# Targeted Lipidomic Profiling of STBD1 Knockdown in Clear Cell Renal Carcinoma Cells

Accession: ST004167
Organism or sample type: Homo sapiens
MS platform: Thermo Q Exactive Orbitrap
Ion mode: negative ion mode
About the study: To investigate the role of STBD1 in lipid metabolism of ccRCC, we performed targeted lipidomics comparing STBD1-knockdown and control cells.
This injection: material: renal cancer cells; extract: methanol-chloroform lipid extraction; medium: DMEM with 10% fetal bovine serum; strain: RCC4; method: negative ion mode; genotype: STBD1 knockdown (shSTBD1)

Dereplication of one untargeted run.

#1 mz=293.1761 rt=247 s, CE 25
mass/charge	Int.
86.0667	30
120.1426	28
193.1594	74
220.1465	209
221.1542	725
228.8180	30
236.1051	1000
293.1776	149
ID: Composition C17H25O4-; not identified further.
Fragment ions: 193.1594: C13H21O- | 220.1465: C14H20O2-• | 221.1542: C14H21O2- loss of C3H4O2 | 236.1051: C13H16O4-• | 293.1776: precursor

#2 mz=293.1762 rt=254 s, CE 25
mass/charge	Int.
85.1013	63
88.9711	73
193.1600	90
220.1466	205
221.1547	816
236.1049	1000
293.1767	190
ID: Likely formula C17H26O4 ([M-H]-, ion C17H25O4-).
Chance of each structure for C17H26O4 [M-H]-: CC(C)(C)C1=CC(O)(CCC(=O)O)C=C(C(C)(C)C)C1=O: 0.36 | CCOC(=O)C1=CC(O)(C(C)(C)C)C(=O)C(C(C)(C)C)=C1: 0.04 | (3,5-ditert-butyl-4-hydroxyphenyl) 3-hydroxypropanoate, CC(C)(C)c1cc(OC(=O)CCO)cc(C(C)(C)C)c1O: 0.04 | something else: 0.56
Fragment ions: 85.1013: C6H13- | 193.1600: C13H21O- | 220.1466: C14H20O2-• | 221.1547: C14H21O2- loss of C3H4O2 | 236.1049: C13H16O4-• | 293.1767: precursor

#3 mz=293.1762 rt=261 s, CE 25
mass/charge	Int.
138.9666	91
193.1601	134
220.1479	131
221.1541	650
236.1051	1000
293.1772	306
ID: Likely formula C17H26O4 ([M-H]-, ion C17H25O4-).
Chance of each structure for C17H26O4 [M-H]-: CC(C)(C)C1=CC(O)(CCC(=O)O)C=C(C(C)(C)C)C1=O: 0.05 | CCOC(=O)C1=CC(O)(C(C)(C)C)C(=O)C(C(C)(C)C)=C1: 0.04 | CCOC(=O)c1cc(O)c(C(C)(C)C)c(C(C)(C)C)c1O (in silico): 0.04 | something else: 0.87
Fragment ions: 193.1601: C13H21O- | 221.1541: C14H21O2- loss of C3H4O2 | 236.1051: C13H16O4-• | 293.1772: precursor

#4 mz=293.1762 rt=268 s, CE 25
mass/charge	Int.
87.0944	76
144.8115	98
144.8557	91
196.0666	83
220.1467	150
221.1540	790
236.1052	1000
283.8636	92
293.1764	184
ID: Likely formula C17H26O4 ([M-H]-, ion C17H25O4-).
Chance of each structure for C17H26O4 [M-H]-: CC(C)(C)C1=CC(O)(CCC(=O)O)C=C(C(C)(C)C)C1=O: 0.36 | CCOC(=O)C1=CC(O)(C(C)(C)C)C(=O)C(C(C)(C)C)=C1: 0.04 | (3,5-ditert-butyl-4-hydroxyphenyl) 3-hydroxypropanoate, CC(C)(C)c1cc(OC(=O)CCO)cc(C(C)(C)C)c1O: 0.04 | something else: 0.56
Fragment ions: 220.1467: C14H20O2-• | 221.1540: C14H21O2- loss of C3H4O2 | 236.1052: C13H16O4-• | 293.1764: precursor

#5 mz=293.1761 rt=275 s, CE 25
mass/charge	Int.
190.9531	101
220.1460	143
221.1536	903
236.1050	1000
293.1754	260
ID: Likely formula C17H26O4 ([M-H]-, ion C17H25O4-).
Chance of each structure for C17H26O4 [M-H]-: CC(C)(C)C1=CC(O)(CCC(=O)O)C=C(C(C)(C)C)C1=O: 0.37 | CCOC(=O)C1=CC(O)(C(C)(C)C)C(=O)C(C(C)(C)C)=C1: 0.04 | (3,5-ditert-butyl-4-hydroxyphenyl) 3-hydroxypropanoate, CC(C)(C)c1cc(OC(=O)CCO)cc(C(C)(C)C)c1O: 0.04 | something else: 0.55
Fragment ions: 220.1460: C14H20O2-• | 221.1536: C14H21O2- loss of C3H4O2 | 236.1050: C13H16O4-• | 293.1754: precursor

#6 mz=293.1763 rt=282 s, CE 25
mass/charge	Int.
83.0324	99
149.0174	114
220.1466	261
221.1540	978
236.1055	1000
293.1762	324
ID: Likely formula C17H26O4 ([M-H]-, ion C17H25O4-).
Chance of each structure for C17H26O4 [M-H]-: CC(C)(C)C1=CC(O)(CCC(=O)O)C=C(C(C)(C)C)C1=O: 0.36 | CCOC(=O)C1=CC(O)(C(C)(C)C)C(=O)C(C(C)(C)C)=C1: 0.04 | (3,5-ditert-butyl-4-hydroxyphenyl) 3-hydroxypropanoate, CC(C)(C)c1cc(OC(=O)CCO)cc(C(C)(C)C)c1O: 0.04 | something else: 0.56
Fragment ions: 220.1466: C14H20O2-• | 221.1540: C14H21O2- loss of C3H4O2 | 236.1055: C13H16O4-• | 293.1762: precursor

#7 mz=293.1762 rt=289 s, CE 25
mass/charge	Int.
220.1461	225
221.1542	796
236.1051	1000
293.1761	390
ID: Likely formula C17H26O4 ([M-H]-, ion C17H25O4-).
Chance of each structure for C17H26O4 [M-H]-: CC(C)(C)C1=CC(O)(CCC(=O)O)C=C(C(C)(C)C)C1=O: 0.37 | CCOC(=O)C1=CC(O)(C(C)(C)C)C(=O)C(C(C)(C)C)=C1: 0.04 | (3,5-ditert-butyl-4-hydroxyphenyl) 3-hydroxypropanoate, CC(C)(C)c1cc(OC(=O)CCO)cc(C(C)(C)C)c1O: 0.04 | something else: 0.55
Fragment ions: 220.1461: C14H20O2-• | 221.1542: C14H21O2- loss of C3H4O2 | 236.1051: C13H16O4-• | 293.1761: precursor

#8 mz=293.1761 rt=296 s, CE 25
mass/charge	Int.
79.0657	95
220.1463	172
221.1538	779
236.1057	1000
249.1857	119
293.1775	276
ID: Likely formula C17H26O4 ([M-H]-, ion C17H25O4-).
Chance of each structure for C17H26O4 [M-H]-: CC(C)(C)C1=CC(O)(CCC(=O)O)C=C(C(C)(C)C)C1=O: 0.37 | CCOC(=O)C1=CC(O)(C(C)(C)C)C(=O)C(C(C)(C)C)=C1: 0.04 | (3,5-ditert-butyl-4-hydroxyphenyl) 3-hydroxypropanoate, CC(C)(C)c1cc(OC(=O)CCO)cc(C(C)(C)C)c1O: 0.04 | something else: 0.55
Fragment ions: 220.1463: C14H20O2-• | 221.1538: C14H21O2- loss of C3H4O2 | 236.1057: C13H16O4-• | 249.1857: C16H25O2- loss of CO2 | 293.1775: precursor

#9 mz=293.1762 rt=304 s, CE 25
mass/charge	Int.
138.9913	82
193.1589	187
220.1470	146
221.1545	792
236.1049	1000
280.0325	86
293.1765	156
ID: Likely formula C17H26O4 ([M-H]-, ion C17H25O4-).
Chance of each structure for C17H26O4 [M-H]-: CC(C)(C)C1=CC(O)(CCC(=O)O)C=C(C(C)(C)C)C1=O: 0.36 | CCOC(=O)C1=CC(O)(C(C)(C)C)C(=O)C(C(C)(C)C)=C1: 0.04 | (3,5-ditert-butyl-4-hydroxyphenyl) 3-hydroxypropanoate, CC(C)(C)c1cc(OC(=O)CCO)cc(C(C)(C)C)c1O: 0.04 | something else: 0.56
Fragment ions: 193.1589: C13H21O- | 220.1470: C14H20O2-• | 221.1545: C14H21O2- loss of C3H4O2 | 236.1049: C13H16O4-• | 293.1765: precursor

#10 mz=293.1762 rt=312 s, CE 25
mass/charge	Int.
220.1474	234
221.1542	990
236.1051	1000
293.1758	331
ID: Likely formula C17H26O4 ([M-H]-, ion C17H25O4-).
Chance of each structure for C17H26O4 [M-H]-: CC(C)(C)C1=CC(O)(CCC(=O)O)C=C(C(C)(C)C)C1=O: 0.37 | CCOC(=O)C1=CC(O)(C(C)(C)C)C(=O)C(C(C)(C)C)=C1: 0.04 | (3,5-ditert-butyl-4-hydroxyphenyl) 3-hydroxypropanoate, CC(C)(C)c1cc(OC(=O)CCO)cc(C(C)(C)C)c1O: 0.04 | something else: 0.55
Fragment ions: 220.1474: C14H20O2-• | 221.1542: C14H21O2- loss of C3H4O2 | 236.1051: C13H16O4-• | 293.1758: precursor

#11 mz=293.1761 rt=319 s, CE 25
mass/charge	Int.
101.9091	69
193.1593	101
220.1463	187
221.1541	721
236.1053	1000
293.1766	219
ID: Composition C17H25O4-; not identified further.
Fragment ions: 193.1593: C13H21O- | 220.1463: C14H20O2-• | 221.1541: C14H21O2- loss of C3H4O2 | 236.1053: C13H16O4-• | 293.1766: precursor

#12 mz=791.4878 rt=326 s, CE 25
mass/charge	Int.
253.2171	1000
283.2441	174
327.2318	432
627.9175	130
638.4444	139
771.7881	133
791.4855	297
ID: Likely formula C44H73O10P ([M-H]-, ion C44H72O10P-). Likely class: Glycerophospholipids.
Fragment ions: 253.2171: C16H29O2- | 327.2318: C22H31O2- | 791.4855: precursor

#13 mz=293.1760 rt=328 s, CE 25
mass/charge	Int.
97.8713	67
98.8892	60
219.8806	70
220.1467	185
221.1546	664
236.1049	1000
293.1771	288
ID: Composition C17H25O4-; not identified further.
Fragment ions: 220.1467: C14H20O2-• | 221.1546: C14H21O2- loss of C3H4O2 | 236.1049: C13H16O4-• | 293.1771: precursor

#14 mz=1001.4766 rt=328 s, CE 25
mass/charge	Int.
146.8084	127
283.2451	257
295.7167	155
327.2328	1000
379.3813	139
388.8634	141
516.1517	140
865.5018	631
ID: Unassigned.

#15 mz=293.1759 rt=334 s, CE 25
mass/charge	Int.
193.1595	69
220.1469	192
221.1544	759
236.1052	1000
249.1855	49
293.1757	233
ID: Composition C17H25O4-; not identified further.
Fragment ions: 193.1595: C13H21O- | 220.1469: C14H20O2-• | 221.1544: C14H21O2- loss of C3H4O2 | 236.1052: C13H16O4-• | 249.1855: C16H25O2- loss of CO2 | 293.1757: precursor

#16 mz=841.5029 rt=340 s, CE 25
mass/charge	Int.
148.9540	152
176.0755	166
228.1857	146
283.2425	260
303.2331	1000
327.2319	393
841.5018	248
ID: Likely formula C48H75O10P ([M-H]-, ion C48H74O10P-). Likely class: Glycerophospholipids.
Fragment ions: 283.2425: C21H31- | 303.2331: C20H31O2- | 327.2319: C22H31O2- | 841.5018: precursor

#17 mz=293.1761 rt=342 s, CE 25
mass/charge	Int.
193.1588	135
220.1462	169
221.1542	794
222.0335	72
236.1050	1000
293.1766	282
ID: Likely formula C17H26O4 ([M-H]-, ion C17H25O4-).
Chance of each structure for C17H26O4 [M-H]-: CC(C)(C)C1=CC(O)(CCC(=O)O)C=C(C(C)(C)C)C1=O: 0.37 | CCOC(=O)C1=CC(O)(C(C)(C)C)C(=O)C(C(C)(C)C)=C1: 0.04 | (3,5-ditert-butyl-4-hydroxyphenyl) 3-hydroxypropanoate, CC(C)(C)c1cc(OC(=O)CCO)cc(C(C)(C)C)c1O: 0.04 | something else: 0.55
Fragment ions: 193.1588: C13H21O- | 220.1462: C14H20O2-• | 221.1542: C14H21O2- loss of C3H4O2 | 236.1050: C13H16O4-• | 293.1766: precursor

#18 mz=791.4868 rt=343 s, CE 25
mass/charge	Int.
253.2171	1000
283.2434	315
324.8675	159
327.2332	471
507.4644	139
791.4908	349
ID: Likely formula C44H73O10P ([M-H]-, ion C44H72O10P-). Likely class: Glycerophospholipids.
Fragment ions: 253.2171: C16H29O2- | 283.2434: C21H31- | 327.2332: C22H31O2- | 791.4908: precursor

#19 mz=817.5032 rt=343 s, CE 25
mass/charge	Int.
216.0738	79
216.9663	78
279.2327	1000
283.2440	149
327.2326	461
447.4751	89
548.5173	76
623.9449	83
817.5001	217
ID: Likely formula C46H75O10P ([M-H]-, ion C46H74O10P-). Likely class: Glycerophospholipids.
Fragment ions: 279.2327: C18H31O2- | 327.2326: C22H31O2- | 817.5001: precursor

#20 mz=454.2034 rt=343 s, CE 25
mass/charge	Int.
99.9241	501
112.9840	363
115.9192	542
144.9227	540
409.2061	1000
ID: No annotation.

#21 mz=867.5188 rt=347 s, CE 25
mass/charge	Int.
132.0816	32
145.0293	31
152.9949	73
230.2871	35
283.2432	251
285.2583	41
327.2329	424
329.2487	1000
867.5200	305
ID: [M-H]- of PG 22:5_22:6, C50H77O10P (rule-based lipid annotation).
Fragment ions: 152.9949: C3H6O5P- | 283.2432: C21H31- | 285.2583: C21H33- | 327.2329: C22H31O2- | 329.2487: C22H33O2- | 867.5200: precursor

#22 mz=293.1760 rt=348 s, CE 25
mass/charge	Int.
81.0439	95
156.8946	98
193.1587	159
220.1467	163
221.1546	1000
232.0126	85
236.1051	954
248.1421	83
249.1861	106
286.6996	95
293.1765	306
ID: Composition C17H25O4-; not identified further.
Fragment ions: 193.1587: C13H21O- | 220.1467: C14H20O2-• | 221.1546: C14H21O2- loss of C3H4O2 | 236.1051: C13H16O4-• | 249.1861: C16H25O2- loss of CO2 | 293.1765: precursor

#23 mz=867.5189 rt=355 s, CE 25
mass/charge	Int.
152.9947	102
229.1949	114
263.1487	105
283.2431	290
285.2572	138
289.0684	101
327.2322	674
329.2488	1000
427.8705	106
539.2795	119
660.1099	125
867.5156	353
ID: Fragments are those of a phosphatidylglycerol (or its isomer BMP). Mass fits PG 22:5_22:6, C50H77O10P, as [M-H]-. Double-bond positions are not determined.
Fragment ions: 283.2431: C21H31- | 289.0684: C8H18O9P- | 327.2322: C22H31O2- | 329.2488: C22H33O2- | 867.5156: precursor

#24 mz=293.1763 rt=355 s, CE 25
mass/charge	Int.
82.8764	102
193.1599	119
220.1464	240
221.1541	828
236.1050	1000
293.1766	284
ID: Likely formula C17H26O4 ([M-H]-, ion C17H25O4-).
Chance of each structure for C17H26O4 [M-H]-: CC(C)(C)C1=CC(O)(CCC(=O)O)C=C(C(C)(C)C)C1=O: 0.05 | CCOC(=O)C1=CC(O)(C(C)(C)C)C(=O)C(C(C)(C)C)=C1: 0.04 | CCOC(=O)c1cc(O)c(C(C)(C)C)c(C(C)(C)C)c1O (in silico): 0.04 | something else: 0.87
Fragment ions: 193.1599: C13H21O- | 220.1464: C14H20O2-• | 221.1541: C14H21O2- loss of C3H4O2 | 236.1050: C13H16O4-• | 293.1766: precursor

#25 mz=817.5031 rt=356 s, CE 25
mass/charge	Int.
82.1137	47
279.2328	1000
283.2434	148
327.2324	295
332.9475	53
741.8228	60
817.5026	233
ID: Likely formula C46H75O10P ([M-H]-, ion C46H74O10P-). Likely class: Glycerophospholipids.
Fragment ions: 279.2328: C18H31O2- | 283.2434: C21H31- | 327.2324: C22H31O2- | 817.5026: precursor

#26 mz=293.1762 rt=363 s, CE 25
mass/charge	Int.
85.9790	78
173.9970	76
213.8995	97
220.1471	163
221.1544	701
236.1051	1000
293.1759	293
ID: Likely formula C17H26O4 ([M-H]-, ion C17H25O4-).
Chance of each structure for C17H26O4 [M-H]-: CC(C)(C)C1=CC(O)(CCC(=O)O)C=C(C(C)(C)C)C1=O: 0.36 | CCOC(=O)C1=CC(O)(C(C)(C)C)C(=O)C(C(C)(C)C)=C1: 0.04 | (3,5-ditert-butyl-4-hydroxyphenyl) 3-hydroxypropanoate, CC(C)(C)c1cc(OC(=O)CCO)cc(C(C)(C)C)c1O: 0.04 | something else: 0.56
Fragment ions: 220.1471: C14H20O2-• | 221.1544: C14H21O2- loss of C3H4O2 | 236.1051: C13H16O4-• | 293.1759: precursor

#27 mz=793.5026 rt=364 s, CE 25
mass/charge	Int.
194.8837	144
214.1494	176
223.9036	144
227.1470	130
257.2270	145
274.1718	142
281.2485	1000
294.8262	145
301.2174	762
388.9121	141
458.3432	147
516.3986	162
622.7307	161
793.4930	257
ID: Likely formula C44H75O10P ([M-H]-, ion C44H74O10P-). Likely class: Glycerophospholipids.
Fragment ions: 257.2270: C19H29- | 274.1718: C21H22-• | 281.2485: C18H33O2- | 301.2174: C20H29O2- | 793.4930: precursor

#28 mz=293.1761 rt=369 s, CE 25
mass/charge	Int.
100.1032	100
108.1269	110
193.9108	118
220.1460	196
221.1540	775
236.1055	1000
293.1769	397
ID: Likely formula C17H26O4 ([M-H]-, ion C17H25O4-).
Chance of each structure for C17H26O4 [M-H]-: CC(C)(C)C1=CC(O)(CCC(=O)O)C=C(C(C)(C)C)C1=O: 0.36 | CCOC(=O)C1=CC(O)(C(C)(C)C)C(=O)C(C(C)(C)C)=C1: 0.04 | (3,5-ditert-butyl-4-hydroxyphenyl) 3-hydroxypropanoate, CC(C)(C)c1cc(OC(=O)CCO)cc(C(C)(C)C)c1O: 0.04 | something else: 0.56
Fragment ions: 220.1460: C14H20O2-• | 221.1540: C14H21O2- loss of C3H4O2 | 236.1055: C13H16O4-• | 293.1769: precursor

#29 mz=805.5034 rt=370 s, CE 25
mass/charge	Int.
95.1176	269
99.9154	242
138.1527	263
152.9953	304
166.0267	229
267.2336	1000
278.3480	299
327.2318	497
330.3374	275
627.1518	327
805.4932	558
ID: PG 17:1_22:6, C45H75O10P, [M-H]-; phosphatidylglycerol (or its isomer BMP) by its class-specific fragments. Double-bond positions are not determined.
Fragment ions: 152.9953: C3H6O5P- | 166.0267: C8H6O4-• | 267.2336: C17H31O2- | 327.2318: C22H31O2- | 805.4932: precursor

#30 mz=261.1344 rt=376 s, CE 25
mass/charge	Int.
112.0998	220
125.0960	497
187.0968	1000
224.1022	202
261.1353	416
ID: Composition C12H21O6-; not identified further.
Fragment ions: 187.0968: C9H15O4- loss of C3H6O2 | 261.1353: precursor

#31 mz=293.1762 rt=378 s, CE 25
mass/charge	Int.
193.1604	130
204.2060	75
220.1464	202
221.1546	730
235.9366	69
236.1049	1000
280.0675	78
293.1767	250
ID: Likely formula C17H26O4 ([M-H]-, ion C17H25O4-).
Chance of each structure for C17H26O4 [M-H]-: CC(C)(C)C1=CC(O)(CCC(=O)O)C=C(C(C)(C)C)C1=O: 0.36 | CCOC(=O)C1=CC(O)(C(C)(C)C)C(=O)C(C(C)(C)C)=C1: 0.04 | (3,5-ditert-butyl-4-hydroxyphenyl) 3-hydroxypropanoate, CC(C)(C)c1cc(OC(=O)CCO)cc(C(C)(C)C)c1O: 0.04 | something else: 0.56
Fragment ions: 193.1604: C13H21O- | 220.1464: C14H20O2-• | 221.1546: C14H21O2- loss of C3H4O2 | 236.1049: C13H16O4-• | 293.1767: precursor

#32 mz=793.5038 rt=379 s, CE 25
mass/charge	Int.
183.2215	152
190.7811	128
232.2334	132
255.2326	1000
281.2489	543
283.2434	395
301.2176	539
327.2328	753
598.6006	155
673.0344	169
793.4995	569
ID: Likely formula C44H75O10P ([M-H]-, ion C44H74O10P-). Likely class: Glycerophospholipids.
Fragment ions: 255.2326: C16H31O2- | 281.2489: C18H33O2- | 283.2434: C21H31- | 301.2176: C20H29O2- | 327.2328: C22H31O2- | 793.4995: precursor

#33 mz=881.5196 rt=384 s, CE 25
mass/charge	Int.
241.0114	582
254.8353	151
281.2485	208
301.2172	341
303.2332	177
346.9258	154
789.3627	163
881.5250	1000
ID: Level 3: PI 18:1_20:5 | C47H79O13P | [M-H]-. Chain lengths come from the fragments; sn-positions and double-bond positions are open.
Fragment ions: 241.0114: C6H10O8P- | 281.2485: C18H33O2- | 301.2172: C20H29O2- | 303.2332: C20H31O2- | 881.5250: precursor
